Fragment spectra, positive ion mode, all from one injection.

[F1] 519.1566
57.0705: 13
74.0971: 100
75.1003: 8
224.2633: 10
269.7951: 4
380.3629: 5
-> Unknown. Eluted at 507 s.

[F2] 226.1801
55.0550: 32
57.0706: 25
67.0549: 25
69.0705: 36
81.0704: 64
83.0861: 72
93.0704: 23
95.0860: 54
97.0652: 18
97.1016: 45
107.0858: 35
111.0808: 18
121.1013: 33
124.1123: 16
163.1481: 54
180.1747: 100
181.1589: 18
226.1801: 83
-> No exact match. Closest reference: FA 13:1;O2 ([M+H-H2O]+ 227.1642), shifted by -0.9840 (+HN -O). That gives C13H24NO2+. Suggests O replaced by NH (such as acid to amide). Treat the relationship as a lead only. Eluted at 507 s.
Fragment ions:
  226.1801 C13H24NO2+ precursor
  181.1589 C12H21O+ loss of CH3NO
  180.1747 C12H22N+ loss of CH2O2
  163.1481 C12H19+ loss of CH5NO2
  124.1123 C8H14N+
  121.1013 C9H13+
  111.0808 C7H11O+
  107.0858 C8H11+
  97.1016 C7H13+
  97.0652 C6H9O+
  95.0860 C7H11+
  93.0704 C7H9+
  83.0861 C6H11+
  81.0704 C6H9+
  69.0705 C5H9+
  67.0549 C5H7+
  57.0706 C4H9+
  55.0550 C4H7+

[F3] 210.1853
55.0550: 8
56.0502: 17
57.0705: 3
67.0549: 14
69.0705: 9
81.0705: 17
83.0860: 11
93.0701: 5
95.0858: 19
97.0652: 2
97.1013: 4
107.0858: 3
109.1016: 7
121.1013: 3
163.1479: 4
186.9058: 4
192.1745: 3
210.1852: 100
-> Ion formula C13H24NO+; adduct and structure open. Eluted at 505 s.
Fragment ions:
  210.1852 C13H24NO+ precursor
  192.1745 C13H22N+ loss of H2O
  163.1479 C12H19+ loss of CH5NO
  121.1013 C9H13+ loss of C4H11NO
  109.1016 C8H13+
  107.0858 C8H11+
  97.1013 C7H13+
  97.0652 C6H9O+
  95.0858 C7H11+
  93.0701 C7H9+
  83.0860 C6H11+
  81.0705 C6H9+
  69.0705 C5H9+
  67.0549 C5H7+
  57.0705 C4H9+
  56.0502 C3H6N+
  55.0550 C4H7+
Candidates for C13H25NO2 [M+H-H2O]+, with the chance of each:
  13-aminotridec-8-enoic acid, NCCCCC=CCCCCCCC(=O)O: 0.10
  other: 0.90

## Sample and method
Source given for the study: environmental samples
MS platform: Q Exactive
Setting: shipboard incubation experiment
Method: LC-MS/MS positive mode, Q Exactive
Material: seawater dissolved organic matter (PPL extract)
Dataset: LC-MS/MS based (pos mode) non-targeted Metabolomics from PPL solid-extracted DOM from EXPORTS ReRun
Keywords: dom, EXPORTS, Marine Metabolomics
MassIVE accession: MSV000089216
